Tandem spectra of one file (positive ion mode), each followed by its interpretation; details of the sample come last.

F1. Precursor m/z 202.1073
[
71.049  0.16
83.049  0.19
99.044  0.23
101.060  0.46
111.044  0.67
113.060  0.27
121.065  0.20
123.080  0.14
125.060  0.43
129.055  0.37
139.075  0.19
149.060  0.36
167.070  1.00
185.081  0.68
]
The ion is C9H16NO4+. Estimated probability 0.99. Eluted at 67 s.
Fragment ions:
  71.049 C4H7O+
  83.049 C5H7O+
  99.044 C5H7O2+
  101.060 C5H9O2+
  111.044 C6H7O2+ (C3H9NO2 lost)
  113.060 C6H9O2+ (C3H7NO2 lost)
  121.065 C8H9O+ (CH7NO3 lost)
  125.060 C7H9O2+ (C2H7NO2 lost)
  129.055 C6H9O3+ (C3H7NO lost)
  139.075 C8H11O2+ (CH5NO2 lost)
  149.060 C9H9O2+ (2 H2O + NH3 lost)
  167.070 C9H11O3+ (H2O + NH3 lost)
  185.081 C9H13O4+ (NH3 lost)

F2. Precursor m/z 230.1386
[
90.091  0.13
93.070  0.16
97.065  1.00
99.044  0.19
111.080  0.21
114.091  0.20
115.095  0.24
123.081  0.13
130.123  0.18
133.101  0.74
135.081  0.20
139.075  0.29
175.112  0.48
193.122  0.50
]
The ion is C11H20NO4+. Estimated probability 1.00. Eluted at 68 s.
Fragment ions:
  93.070 C7H9+
  97.065 C6H9O+
  99.044 C5H7O2+
  111.080 C7H11O+
  133.101 C10H13+ (CH7NO4 lost)
  135.081 C9H11O+ (C2H9NO3 lost)
  139.075 C8H11O2+ (C3H9NO2 lost)

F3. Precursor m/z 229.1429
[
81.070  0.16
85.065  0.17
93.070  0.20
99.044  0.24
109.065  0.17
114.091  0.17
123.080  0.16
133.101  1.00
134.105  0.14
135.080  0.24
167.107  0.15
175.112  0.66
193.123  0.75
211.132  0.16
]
Likely formula C12H20O4 ([M+H]+, ion C12H21O4+). Estimated probability 0.97. Eluted at 71 s.
Fragment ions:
  81.070 C6H9+
  85.065 C5H9O+
  93.070 C7H9+
  99.044 C5H7O2+
  109.065 C7H9O+
  133.101 C10H13+ (C2H8O4 lost)
  135.080 C9H11O+ (C3H10O3 lost)
  167.107 C10H15O2+ (C2H6O2 lost)
  175.112 C12H15O+ (3 H2O lost)
  193.123 C12H17O2+ (2 H2O lost)
  211.132 C12H19O3+ (H2O lost)

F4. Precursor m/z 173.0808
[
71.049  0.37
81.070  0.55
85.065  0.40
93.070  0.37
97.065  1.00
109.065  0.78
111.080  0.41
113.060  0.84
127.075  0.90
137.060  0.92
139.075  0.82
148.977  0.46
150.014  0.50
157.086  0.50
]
The ion is C8H13O4+. Estimated probability 1.00. Eluted at 73 s.
Fragment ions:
  71.049 C4H7O+
  81.070 C6H9+ (C2H4O4 lost)
  85.065 C5H9O+ (C3H4O3 lost)
  93.070 C7H9+ (CH4O4 lost)
  97.065 C6H9O+ (C2H4O3 lost)
  109.065 C7H9O+ (CH2O2 + H2O lost)
  111.080 C7H11O+ (CH2O3 lost)
  113.060 C6H9O2+ (C2H4O2 lost)
  127.075 C7H11O2+ (CH2O2 lost)
  137.060 C8H9O2+ (2 H2O lost)

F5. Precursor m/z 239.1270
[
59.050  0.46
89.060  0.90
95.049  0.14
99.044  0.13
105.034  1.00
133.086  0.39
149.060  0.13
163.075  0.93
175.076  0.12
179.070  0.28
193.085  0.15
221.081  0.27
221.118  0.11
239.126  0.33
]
Likely formula C13H18O4 ([M+H]+, ion C13H19O4+). Class: Benzene and substituted derivatives. Estimated probability 0.90. Eluted at 75 s.
Fragment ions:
  59.050 C3H7O+
  89.060 C4H9O2+
  95.049 C6H7O+
  99.044 C5H7O2+
  105.034 C7H5O+
  133.086 C6H13O3+
  149.060 C9H9O2+ (C4H10O2 lost)
  163.075 C10H11O2+ (C3H8O2 lost)
  175.076 C11H11O2+ (C2H8O2 lost)
  179.070 C10H11O3+ (C3H8O lost)
  193.085 C11H13O3+ (C2H6O lost)
  221.118 C13H17O3+ (H2O lost)
  239.126 precursor

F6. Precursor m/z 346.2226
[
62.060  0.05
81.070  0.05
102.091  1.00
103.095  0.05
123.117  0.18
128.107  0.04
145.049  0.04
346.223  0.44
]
Likely formula C17H31NO6 ([M+H]+, ion C17H32NO6+). Estimated probability 0.99. Eluted at 76 s.
Fragment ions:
  62.060 C2H8NO+
  81.070 C6H9+
  102.091 C5H12NO+
  123.117 C9H15+
  145.049 C6H9O4+
  346.223 precursor
Structure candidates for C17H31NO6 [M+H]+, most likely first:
  CC1(C)CC(OC(=O)CCC(=O)OCCO)CC(C)(C)N1CCO (in silico) 0.16
  CC1(C)CC(OCCOC(=O)CCC(=O)O)CC(C)(C)N1CCO (in silico) 0.05
  something else 0.79

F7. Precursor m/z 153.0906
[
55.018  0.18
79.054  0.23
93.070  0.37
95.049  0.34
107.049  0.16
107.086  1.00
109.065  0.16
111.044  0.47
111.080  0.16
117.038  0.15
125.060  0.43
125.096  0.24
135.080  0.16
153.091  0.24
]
The ion is C9H13O2+. Estimated probability 1.00. Eluted at 76 s.
Fragment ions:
  55.018 C3H3O+ (C6H10O lost)
  79.054 C6H7+ (C3H6O2 lost)
  93.070 C7H9+ (C2H4O2 lost)
  95.049 C6H7O+ (C3H6O lost)
  107.049 C7H7O+ (C2H6O lost)
  107.086 C8H11+ (CH2O2 lost)
  109.065 C7H9O+ (C2H4O lost)
  111.044 C6H7O2+ (C3H6 lost)
  111.080 C7H11O+ (C2H2O lost)
  125.060 C7H9O2+ (C2H4 lost)
  135.080 C9H11O+ (H2O lost)
  153.091 precursor

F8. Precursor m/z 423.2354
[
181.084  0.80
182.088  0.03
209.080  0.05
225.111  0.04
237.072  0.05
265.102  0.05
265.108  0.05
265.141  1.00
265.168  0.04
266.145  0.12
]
No confident match or formula. Eluted at 77 s.

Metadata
Source: Homo sapiens
Acquired on: Q Exactive
Material: arm skin swab
Time: day 5
Method: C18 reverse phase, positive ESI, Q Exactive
Extract: ethanol-water (9:1)
MassIVE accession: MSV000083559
